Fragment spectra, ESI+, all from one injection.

MsmsSpectrum(spectrum="S1", precursorCharge="1+", selectedIonMz=904.8315, mz=np.array([605.550, 603.534, 631.566, 577.519, 265.252, 95.085]), y=np.array([1000, 513, 83, 78, 53, 53]), ann=["C39H73O4+", "C39H71O4+", "C41H75O4+", "C37H69O4+", "C18H33O+", "C7H11+"])
Assignment: triacylglycerol; TG 54:2; C57H106O6; [M+NH4]+. It comes off at 13.4 min. Collision energy 35.

MsmsSpectrum(spectrum="S2", precursorCharge="1+", selectedIonMz=892.8312, mz=np.array([591.534, 593.550, 605.550, 619.566, 577.519, 95.085, 97.101, 109.101, 121.101, 265.252, 579.534, 135.117]), y=np.array([1000, 971, 863, 170, 138, 117, 66, 64, 47, 45, 41, 40]), ann=["C38H71O4+", "C38H73O4+", "C39H73O4+", "C40H75O4+", "C37H69O4+", "C7H11+", "C7H13+", "C8H13+", "C9H13+", "C18H33O+", "C37H71O4+", "C10H15+"])
Assignment: Level 3: TG 53:1 | C56H106O6 | [M+NH4]+. It comes off at 13.6 min. Collision energy 35.

MsmsSpectrum(spectrum="S3", precursorCharge="1+", selectedIonMz=848.7690, mz=np.array([549.487, 575.502, 577.518, 603.536, 342.268, 419.675, 549.795, 341.059, 95.085, 215.150, 353.236, 180.032, 174.062, 156.910, 109.101, 161.104, 143.991, 97.101, 101.930, 93.070, 106.982, 96.097, 91.080]), y=np.array([1000, 719, 594, 180, 85, 85, 84, 83, 77, 76, 74, 63, 62, 61, 61, 57, 54, 53, 47, 47, 45, 44, 43]), ann=["C35H65O4+", "C37H67O4+", "C37H69O4+", "C39H71O4+", "", "", "", "", "C7H11+", "", "", "", "", "", "C8H13+", "", "", "C7H13+", "", "C7H9+", "", "", ""])
Assignment: [M+NH4]+ of TG 50:2, C53H98O6 (rule-based lipid annotation). It comes off at 13.0 min. Collision energy 35.

MsmsSpectrum(spectrum="S4", precursorCharge="1+", selectedIonMz=890.8160, mz=np.array([591.534, 603.534, 617.550, 577.518, 589.518, 605.550, 95.085, 109.101, 265.252, 121.101]), y=np.array([1000, 459, 160, 148, 108, 91, 73, 48, 46, 45]), ann=["C38H71O4+", "C39H71O4+", "C40H73O4+", "C37H69O4+", "C38H69O4+", "C39H73O4+", "C7H11+", "C8H13+", "C18H33O+", "C9H13+"])
Assignment: [M+NH4]+ of TG 53:2, C56H104O6 (rule-based lipid annotation). It comes off at 13.1 min. Collision energy 35.

MsmsSpectrum(spectrum="S5", precursorCharge="1+", selectedIonMz=916.8312, mz=np.array([617.550, 603.534, 95.085, 121.101, 135.116, 589.518, 265.252, 109.101, 631.566, 97.101]), y=np.array([1000, 508, 87, 56, 54, 54, 49, 47, 43, 40]), ann=["C40H73O4+", "C39H71O4+", "C7H11+", "C9H13+", "C10H15+", "C38H69O4+", "C18H33O+", "C8H13+", "C41H75O4+", "C7H13+"])
Assignment: [M+NH4]+ of TG 55:3, C58H106O6 (rule-based lipid annotation). It comes off at 13.1 min. Collision energy 35.

MsmsSpectrum(spectrum="S6", precursorCharge="1+", selectedIonMz=874.7855, mz=np.array([575.503, 601.518, 603.531, 358.863, 590.890, 717.619, 294.689, 632.771, 558.957, 648.639, 203.093, 137.983]), y=np.array([1000, 480, 274, 202, 195, 192, 188, 183, 174, 165, 136, 135]), ann=["C37H67O4+", "C39H69O4+", "C39H71O4+", "", "", "", "", "", "", "", "", ""])
Assignment: triacylglycerol; TG 52:3; C55H100O6; [M+NH4]+. It comes off at 14.5 min. Collision energy 35.

MsmsSpectrum(spectrum="S7", precursorCharge="1+", selectedIonMz=960.8932, mz=np.array([661.613, 603.534, 575.502, 577.518, 687.626, 633.580, 689.644, 659.599, 605.550, 265.252, 373.963, 320.078, 902.167, 640.857]), y=np.array([1000, 447, 99, 79, 75, 74, 73, 67, 61, 50, 45, 44, 43, 43]), ann=["C43H81O4+", "C39H71O4+", "C37H67O4+", "C37H69O4+", "C45H83O4+", "C41H77O4+", "C45H85O4+", "", "C39H73O4+", "C18H33O+", "", "", "", ""])
Assignment: [M+NH4]+ of TG 58:2, C61H114O6 (rule-based lipid annotation). It comes off at 14.3 min. Collision energy 35.

MsmsSpectrum(spectrum="S8", precursorCharge="1+", selectedIonMz=906.8477, mz=np.array([605.550, 607.565, 633.581, 577.518, 95.085]), y=np.array([1000, 491, 124, 89, 62]), ann=["C39H73O4+", "C39H75O4+", "C41H77O4+", "C37H69O4+", "C7H11+"])
Assignment: Level 3: TG 54:1 | C57H108O6 | [M+NH4]+. It comes off at 13.8 min. Collision energy 35.

MsmsSpectrum(spectrum="S9", precursorCharge="1+", selectedIonMz=932.8626, mz=np.array([635.588, 634.585, 633.576, 605.543, 607.556, 604.537, 606.554, 632.569, 95.085, 661.604, 109.101, 631.566, 603.534, 578.522, 121.101, 97.101, 660.601, 579.525, 577.519, 495.124, 539.557, 96.089, 616.574, 135.117, 569.711]), y=np.array([1000, 834, 489, 352, 286, 284, 249, 217, 164, 139, 106, 81, 79, 76, 65, 62, 60, 59, 59, 49, 47, 47, 44, 44, 43]), ann=["", "", "", "", "", "", "", "", "C7H11+", "", "C8H13+", "C41H75O4+", "C39H71O4+", "", "C9H13+", "C7H13+", "", "", "C37H69O4+", "", "", "", "", "C10H15+", ""])
Assignment: triacylglycerol; TG 56:2; C59H110O6; [M+NH4]+. It comes off at 13.8 min. Collision energy 35.

MsmsSpectrum(spectrum="S10", precursorCharge="1+", selectedIonMz=864.8004, mz=np.array([591.534, 565.518, 577.518, 563.503, 605.550, 95.085, 579.533, 109.101, 97.101, 551.503, 121.101]), y=np.array([1000, 876, 745, 346, 194, 134, 101, 98, 59, 56, 40]), ann=["C38H71O4+", "C36H69O4+", "C37H69O4+", "C36H67O4+", "C39H73O4+", "C7H11+", "C37H71O4+", "C8H13+", "C7H13+", "C35H67O4+", "C9H13+"])
Assignment: Lipid: TG 51:1 (C54H102O6, [M+NH4]+). Only the total of carbons and double bonds is known. It comes off at 13.1 min. Collision energy 35.

MsmsSpectrum(spectrum="S11", precursorCharge="1+", selectedIonMz=878.8157, mz=np.array([577.519, 605.550, 579.534, 95.085, 109.101, 265.252, 97.101, 123.117, 121.101, 135.117]), y=np.array([1000, 993, 785, 172, 96, 70, 63, 55, 52, 48]), ann=["C37H69O4+", "C39H73O4+", "C37H71O4+", "C7H11+", "C8H13+", "C18H33O+", "C7H13+", "C9H15+", "C9H13+", "C10H15+"])
Assignment: triacylglycerol; TG 52:1; C55H104O6; [M+NH4]+. It comes off at 13.4 min. Collision energy 35.

MsmsSpectrum(spectrum="S12", precursorCharge="1+", selectedIonMz=909.7882, mz=np.array([909.787, 627.532, 605.550, 625.516, 603.535, 101.090, 101.086, 95.085, 121.101, 265.252, 607.553, 608.557, 135.117, 97.101, 133.086]), y=np.array([1000, 38, 37, 26, 24, 19, 12, 11, 8, 8, 6, 6, 5, 5, 5]), ann=["C57H106NaO6+ (precursor)", "", "C39H73O4+", "C39H70NaO4+", "C39H71O4+", "", "", "C7H11+", "C9H13+", "C18H33O+", "", "", "C10H15+", "C7H13+", ""])
Assignment: Ion C57H106NaO6+, likely [M+Na]+ of C57H106O6; structure open. Likely class: Glycerolipids. Confidence 0.92. It comes off at 13.4 min. Collision energy 35.

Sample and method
Source: Homo sapiens
Acquired on: Obitrap ID-X Tribrid
Decomposition stage: Fresh
Time: 2-10 days (fresh, pre-placement)
Material: tibial bone
Clinical group: deceased body donor
Method: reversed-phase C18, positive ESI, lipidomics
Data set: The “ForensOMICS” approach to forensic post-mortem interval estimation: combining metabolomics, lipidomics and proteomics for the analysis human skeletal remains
